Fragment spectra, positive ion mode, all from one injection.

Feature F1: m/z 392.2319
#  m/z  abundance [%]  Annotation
1  69.070  12  C5H9+
2  237.138  3
3  255.098  9
4  256.107  40  C14H14N3O2+
5  257.111  5
6  268.107  100  C15H14N3O2+
7  269.110  14
8  280.107  5  C16H14N3O2+
9  293.128  4  C18H17N2O2+
10  308.137  5
11  323.161  19  C19H21N3O2+•
12  324.168  20
13  325.172  3
14  336.169  32  C20H22N3O2+
15  337.172  7
16  376.258  3
ID: Ion C24H30N3O2+, likely [M+H]+ of C24H29N3O2; structure open. Likely class: Carboxylic acids and derivatives. Estimated probability 0.98. It comes off at 9.4 min.

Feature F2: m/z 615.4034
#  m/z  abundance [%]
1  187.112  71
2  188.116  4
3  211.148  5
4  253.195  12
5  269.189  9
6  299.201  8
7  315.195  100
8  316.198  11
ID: No confident match or formula. It comes off at 9.4 min.

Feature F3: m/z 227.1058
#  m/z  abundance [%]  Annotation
1  81.070  2  C6H9+
2  91.055  18  C7H7+
3  93.070  1
4  95.086  3  C7H11+
5  97.029  4  C5H5O2+
6  99.044  2  C5H7O2+
7  103.054  4  C8H7+
8  105.070  4  C8H9+
9  107.049  1
10  107.086  1
11  109.101  3
12  114.092  1
13  115.054  1
14  117.070  37  C9H9+
15  121.065  13  C8H9O+
16  123.044  6  C7H7O2+
17  125.096  1
18  129.070  7  C10H9+
19  131.085  8  C10H11+
20  135.044  7  C8H7O2+
21  141.069  3  C11H9+
22  143.085  9  C11H11+
23  149.059  33  C9H9O2+
24  167.085  7  C13H11+
25  171.080  1
26  181.101  4  C14H13+
27  185.096  1
28  194.072  4
29  195.080  7  C14H11O+
30  199.076  3  C13H11O2+
31  199.112  3  C14H15O+
32  209.096  3  C15H13O+
33  212.083  7  C14H12O2+•
34  227.106  100  precursor
ID: Composition C15H15O2+; not identified further. Estimated probability 1.00. It comes off at 9.4 min.

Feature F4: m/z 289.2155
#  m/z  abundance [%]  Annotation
1  69.034  11  C4H5O+
2  69.070  11  C5H9+
3  81.070  18  C6H9+
4  85.065  47  C5H9O+
5  93.070  11  C7H9+
6  95.086  36  C7H11+
7  107.086  29  C8H11+
8  109.101  30  C8H13+
9  115.039  53
10  119.085  33  C9H11+
11  121.101  28  C9H13+
12  133.101  32  C10H13+
13  145.101  18  C11H13+
14  147.080  11  C10H11O+
15  159.116  17  C12H15+
16  161.059  30  C10H9O2+
17  169.101  11
18  171.102  16
19  171.117  36  C13H15+
20  175.076  15  C11H11O2+
21  197.133  18
22  201.055  11
23  211.148  17  C16H19+
24  213.164  11  C16H21+
25  215.143  16  C15H19O+
26  228.146  30
27  229.158  15  C16H21O+
28  233.154  16  C15H21O2+
29  243.138  14
30  243.174  19  C17H23O+
31  243.209  17  C18H27+
32  261.111  14
33  270.192  12
34  271.204  58  C19H27O+
35  274.048  14
36  289.216  100  precursor
ID: Composition C19H29O2+; not identified further. Estimated probability 1.00. It comes off at 9.5 min.

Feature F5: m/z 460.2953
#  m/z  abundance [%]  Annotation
1  69.070  35  C5H9+
2  95.086  6  C7H11+
3  108.045  18  C6H6NO+
4  119.049  19  C8H7O+
5  194.097  5  C14H12N+
6  196.112  22  C14H14N+
7  198.128  14  C14H16N+
8  208.112  17  C15H14N+
9  236.108  15  C16H14NO+
10  251.165  26  C18H21N+•
11  252.175  23  C18H22N+
12  264.174  58  C19H22N+
13  265.180  16
14  266.190  8  C19H24N+
15  268.108  24  C15H14N3O2+
16  276.174  25  C20H22N+
17  296.176  8  C18H22N3O+
18  304.168  28
19  320.236  21  C23H30N+
20  323.162  8
21  324.169  54  C19H22N3O2+
22  325.173  7
23  332.237  42  C24H30N+
24  333.196  6  C22H25N2O+
25  333.241  7
26  335.161  5
27  336.169  100  C20H22N3O2+
28  337.173  8
29  348.170  27  C21H22N3O2+
30  348.216  8
31  364.237  5  C23H30N3O+
32  391.221  12
33  392.233  35  C24H30N3O2+
34  404.233  68  C25H30N3O2+
35  405.237  14
36  460.299  4  precursor
ID: Ion C29H38N3O2+, likely [M+H]+ of C29H37N3O2; structure open. Estimated probability 0.99. It comes off at 9.5 min.
Candidates for C29H37N3O2 [M+H]+, with the chance of each: Cristatin A, C=CC(C)(C)c1[nH]c2c(CC=C(C)C)c(CC=C(C)C)ccc2c1C=C1NC(=O)C(C)NC1=O 0.14; C=CC(C)(C)c1[nH]c2c(C=CC(=C)C)cc(CC=C(C)C)cc2c1CC1N=C(O)C(C)N=C1O (in silico) 0.10; none of these 0.76

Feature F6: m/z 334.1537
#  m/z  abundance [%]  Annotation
1  95.086  3
2  159.116  5  C12H15+
3  197.132  3
4  209.119  3
5  211.147  9
6  222.114  9
7  237.138  100  C16H17N2+
8  238.141  13
9  253.194  19
10  265.084  3
11  271.205  4
12  299.199  4
13  304.107  10  C18H14N3O2+
14  317.210  7
15  319.130  14  C19H17N3O2+•
16  334.153  27  precursor
ID: Composition C20H20N3O2+; not identified further. Possibly formed in the source. Estimated probability 0.94. It comes off at 9.6 min.

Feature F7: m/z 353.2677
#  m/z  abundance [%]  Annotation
1  57.071  38  C4H9+
2  67.055  59  C5H7+
3  69.070  12  C5H9+
4  71.086  19  C5H11+
5  79.055  18  C6H7+
6  81.070  100  C6H9+
7  91.054  8  C7H7+
8  93.070  23  C7H9+
9  95.086  82  C7H11+
10  105.070  18  C8H9+
11  107.086  27  C8H11+
12  109.101  74  C8H13+
13  119.085  17  C9H11+
14  121.101  26  C9H13+
15  123.117  26  C9H15+
16  127.112  9  C8H15O+
17  131.085  20  C10H11+
18  135.116  39  C10H15+
19  137.133  8  C10H17+
20  145.101  11  C11H13+
21  147.117  28  C11H15+
22  149.132  8  C11H17+
23  153.127  9  C10H17O+
24  155.143  11  C10H19O+
25  159.116  9  C12H15+
26  169.122  81  C10H17O2+
27  173.132  22  C13H17+
28  185.096  9  C13H13O+
29  191.143  27  C13H19O+
30  243.211  9  C18H27+
31  253.195  20  C19H25+
32  271.205  60  C19H27O+
33  272.208  20
34  279.231  19  C18H31O2+
35  289.217  11  C19H29O2+
36  313.179  21
ID: Ion C21H37O4+, likely [M+H]+ of C21H36O4; structure open. Estimated probability 0.84. It comes off at 9.6 min.

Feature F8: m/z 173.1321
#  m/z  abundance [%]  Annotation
1  97.118  17
2  108.146  16
3  109.065  20
4  109.101  72  C8H13+
5  131.086  60  C10H11+
6  137.003  15
7  148.808  23
8  173.133  100  precursor
ID: Composition C13H17+; not identified further. Estimated probability 0.97. It comes off at 9.6 min.

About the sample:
The study covers: Bacteria, Fungi
MS platform: Q Exactive Plus
This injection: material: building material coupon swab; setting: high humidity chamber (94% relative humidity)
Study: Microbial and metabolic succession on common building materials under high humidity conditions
Keywords: metabolomics, built environment
Accession: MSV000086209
